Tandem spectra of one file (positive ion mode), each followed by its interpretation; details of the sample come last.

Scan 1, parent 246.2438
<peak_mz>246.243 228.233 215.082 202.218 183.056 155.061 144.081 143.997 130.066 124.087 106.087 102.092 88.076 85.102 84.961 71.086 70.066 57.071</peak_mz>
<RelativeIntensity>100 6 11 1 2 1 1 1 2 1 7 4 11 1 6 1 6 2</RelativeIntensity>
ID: Ion formula C14H32NO2+; adduct and structure open. (p = 0.92). RT 2.0 min.
Peaks:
- m/z 57.071 C4H9+
- m/z 71.086 C5H11+
- m/z 85.102 C6H13+
- m/z 202.218 C12H28NO+
- m/z 228.233 C14H30NO+
- m/z 246.243 C14H32NO2+ precursor

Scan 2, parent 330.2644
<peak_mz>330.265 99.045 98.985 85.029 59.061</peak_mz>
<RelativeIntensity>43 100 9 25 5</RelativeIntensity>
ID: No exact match. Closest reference: CAR 10:0 ([M+H]+ 316.2482), shifted by +14.0157 (+CH2). Formula C18H35NO4, [M+H]+. The formula is firmer than the structure. RT 2.1 min.
Peaks:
- m/z 85.029 C4H5O2+
- m/z 99.045 C5H7O2+
- m/z 330.265 C18H36NO4+ precursor

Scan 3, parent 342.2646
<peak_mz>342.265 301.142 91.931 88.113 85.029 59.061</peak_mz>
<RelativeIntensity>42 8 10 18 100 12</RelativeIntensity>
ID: [M+H]+ of CAR 12:1, C19H35NO4 (rule-based lipid annotation). RT 2.1 min.
Peaks:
- m/z 85.029 C4H5O2+
- m/z 88.113 C5H14N+
- m/z 342.265 C19H36NO4+ precursor

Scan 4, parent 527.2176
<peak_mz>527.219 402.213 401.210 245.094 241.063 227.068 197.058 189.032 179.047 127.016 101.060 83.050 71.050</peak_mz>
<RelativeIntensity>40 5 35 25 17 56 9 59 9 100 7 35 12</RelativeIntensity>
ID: Ion C22H41O10P2+, likely [M+H]+ of C22H40O10P2; structure open. (p = 0.91). RT 2.2 min.
Candidates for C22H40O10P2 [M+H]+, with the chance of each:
- COP(=O)(OC)OCC(CO)(CO)COP(=O)(OC)Oc1ccc(C(C)(C)C)cc1C(C)(C)C (in silico) 0.13
- COP(=O)(OC)OCC(CO)(CO)COP(=O)(OC)Oc1c(C(C)(C)C)cccc1C(C)(C)C (in silico) 0.04
- none of these 0.83
Peaks:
- m/z 71.050 C4H7O+
- m/z 83.050 C5H7O+
- m/z 101.060 C5H9O2+
- m/z 127.016 C2H8O4P+
- m/z 179.047 C6H12O4P+
- m/z 189.032 C7H10O4P+
- m/z 197.058 C6H14O5P+
- m/z 227.068 C7H16O6P+
- m/z 241.063 C11H14O4P+
- m/z 245.094 C11H18O4P+
- m/z 401.210 C20H34O6P+
- m/z 527.219 C22H41O10P2+ precursor

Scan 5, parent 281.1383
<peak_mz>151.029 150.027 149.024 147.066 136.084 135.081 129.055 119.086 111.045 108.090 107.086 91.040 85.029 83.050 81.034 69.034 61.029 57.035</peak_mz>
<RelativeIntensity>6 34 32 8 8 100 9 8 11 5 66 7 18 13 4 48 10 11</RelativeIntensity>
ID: Ion formula C15H21O5+; adduct and structure open. (p = 1.00). RT 2.2 min.
Candidates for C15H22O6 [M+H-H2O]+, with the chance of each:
- Cc1ccc(C2OC(CO)C(O)C(C(O)CO)O2)cc1C 0.27
- Cc1ccc(C2OCC(O)C(C(O)C(O)CO)O2)cc1C 0.09
- Cc1ccc(C2OCC(O)C(C(O)C(O)CO)O2)c(C)c1 0.07
- none of these 0.57
Peaks:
- m/z 57.035 C3H5O+
- m/z 61.029 C2H5O2+
- m/z 69.034 C4H5O+
- m/z 81.034 C5H5O+
- m/z 83.050 C5H7O+
- m/z 85.029 C4H5O2+
- m/z 91.040 C3H7O3+
- m/z 107.086 C8H11+
- m/z 111.045 C6H7O2+
- m/z 119.086 C9H11+
- m/z 129.055 C6H9O3+
- m/z 135.081 C9H11O+
- m/z 147.066 C6H11O4+
- m/z 149.024 C8H5O3+

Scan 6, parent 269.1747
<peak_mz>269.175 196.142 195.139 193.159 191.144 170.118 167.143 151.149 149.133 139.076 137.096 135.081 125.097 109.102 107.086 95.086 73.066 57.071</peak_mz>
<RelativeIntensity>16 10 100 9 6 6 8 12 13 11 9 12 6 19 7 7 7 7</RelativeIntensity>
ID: Ion C15H25O4+, likely [M+H]+ of C15H24O4; structure open. (p = 0.90). RT 2.3 min.
Peaks:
- m/z 57.071 C4H9+
- m/z 73.066 C4H9O+
- m/z 95.086 C7H11+
- m/z 107.086 C8H11+
- m/z 109.102 C8H13+
- m/z 125.097 C8H13O+
- m/z 135.081 C9H11O+
- m/z 137.096 C9H13O+
- m/z 139.076 C8H11O2+
- m/z 149.133 C11H17+
- m/z 151.149 C11H19+
- m/z 167.143 C11H19O+
- m/z 191.144 C13H19O+
- m/z 193.159 C13H21O+
- m/z 195.139 C12H19O2+
- m/z 269.175 C15H25O4+ precursor

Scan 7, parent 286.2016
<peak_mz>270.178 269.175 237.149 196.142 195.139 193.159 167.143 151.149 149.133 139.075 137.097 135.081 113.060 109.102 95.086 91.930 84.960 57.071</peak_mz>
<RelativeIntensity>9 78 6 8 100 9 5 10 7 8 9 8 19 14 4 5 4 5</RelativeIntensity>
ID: Ion formula C15H28NO4+; adduct and structure open. (p = 1.00). RT 2.3 min.
Peaks:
- m/z 57.071 C4H9+
- m/z 95.086 C7H11+
- m/z 109.102 C8H13+
- m/z 113.060 C6H9O2+
- m/z 135.081 C9H11O+
- m/z 137.097 C9H13O+
- m/z 139.075 C8H11O2+
- m/z 149.133 C11H17+
- m/z 151.149 C11H19+
- m/z 167.143 C11H19O+
- m/z 193.159 C13H21O+
- m/z 195.139 C12H19O2+
- m/z 237.149 C14H21O3+
- m/z 269.175 C15H25O4+

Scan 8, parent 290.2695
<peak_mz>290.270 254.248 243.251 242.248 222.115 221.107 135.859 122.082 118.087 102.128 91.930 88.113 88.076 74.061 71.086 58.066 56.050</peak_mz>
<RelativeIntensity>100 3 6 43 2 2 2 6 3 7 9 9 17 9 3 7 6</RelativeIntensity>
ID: Ion formula C16H36NO3+; adduct and structure open. Class: Organonitrogen compounds. (p = 0.99). RT 2.4 min.
Candidates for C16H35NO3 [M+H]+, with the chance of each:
- N,N-bis(2-hydroxyethyl)dodecan-1-amine oxide, CCCCCCCCCCCC[N+]([O-])(CCO)CCO 0.52
- none of these 0.48
Peaks:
- m/z 56.050 C3H6N+
- m/z 58.066 C3H8N+
- m/z 71.086 C5H11+
- m/z 74.061 C3H8NO+
- m/z 88.076 C4H10NO+
- m/z 88.113 C5H14N+
- m/z 102.128 C6H16N+
- m/z 118.087 C5H12NO2+
- m/z 122.082 C4H12NO3+
- m/z 242.248 C15H32NO+
- m/z 254.248 C16H32NO+
- m/z 290.270 C16H36NO3+ precursor

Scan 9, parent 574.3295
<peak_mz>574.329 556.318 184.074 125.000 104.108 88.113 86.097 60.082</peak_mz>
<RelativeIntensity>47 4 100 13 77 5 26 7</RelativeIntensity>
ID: Ion formula C26H54ClNO8P+; adduct and structure open. Class: Glycerophospholipids. (p = 0.90). RT 2.5 min.
Candidates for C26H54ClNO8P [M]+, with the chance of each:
- CCCCCCCCC(O)C(Cl)CCCCCCCC(=O)OC(CO)CO[P+]([O-])(O)OCC[N+](C)(C)C 0.14
- none of these 0.86
Peaks:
- m/z 60.082 C3H10N+
- m/z 86.097 C5H12N+
- m/z 88.113 C5H14N+
- m/z 104.108 C5H14NO+
- m/z 556.318 C26H52ClNO7P+
- m/z 574.329 C26H54ClNO8P+ precursor

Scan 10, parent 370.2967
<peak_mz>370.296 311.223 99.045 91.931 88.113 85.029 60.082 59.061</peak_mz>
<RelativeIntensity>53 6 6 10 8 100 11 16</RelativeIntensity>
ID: CAR 14:1, C21H39NO4, [M+H]+; acylcarnitine by its class-specific fragments. RT 2.5 min.
Peaks:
- m/z 60.082 C3H10N+
- m/z 85.029 C4H5O2+
- m/z 88.113 C5H14N+
- m/z 99.045 C5H7O2+
- m/z 311.223 C18H31O4+
- m/z 370.296 C21H40NO4+ precursor

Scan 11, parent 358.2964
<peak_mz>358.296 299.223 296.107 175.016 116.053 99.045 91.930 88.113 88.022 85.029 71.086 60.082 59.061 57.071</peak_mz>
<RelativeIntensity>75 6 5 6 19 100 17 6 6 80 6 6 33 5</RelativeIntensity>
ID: Fragments are those of a acylcarnitine. Mass fits CAR 13:0, C20H39NO4, as [M+H]+. RT 2.5 min.
Peaks:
- m/z 57.071 C4H9+
- m/z 60.082 C3H10N+
- m/z 71.086 C5H11+
- m/z 85.029 C4H5O2+
- m/z 88.113 C5H14N+
- m/z 99.045 C5H7O2+
- m/z 299.223 C17H31O4+
- m/z 358.296 C20H40NO4+ precursor

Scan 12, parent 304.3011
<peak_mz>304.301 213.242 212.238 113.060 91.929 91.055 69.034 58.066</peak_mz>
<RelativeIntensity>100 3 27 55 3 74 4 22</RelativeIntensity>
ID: Benzododecinium, CCCCCCCCCCCC[N+](C)(C)Cc1ccccc1 or a close isomer (C21H38N, [M]+). Class: Benzene and substituted derivatives. (p = 0.99). RT 2.6 min.
Candidates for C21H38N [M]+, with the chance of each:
- Benzododecinium, CCCCCCCCCCCC[N+](C)(C)Cc1ccccc1 0.99
- none of these 0.01
Peaks:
- m/z 58.066 C3H8N+
- m/z 91.055 C7H7+
- m/z 212.238 C14H30N+
- m/z 304.301 C21H38N+ precursor

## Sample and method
Source: Homo sapiens
Instrument: Q-Exactive
Preparation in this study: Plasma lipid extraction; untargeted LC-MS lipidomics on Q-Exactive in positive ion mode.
Material: plasma
Clinical group: normal control
Method: positive mode LC-MS, Q-Exactive
Data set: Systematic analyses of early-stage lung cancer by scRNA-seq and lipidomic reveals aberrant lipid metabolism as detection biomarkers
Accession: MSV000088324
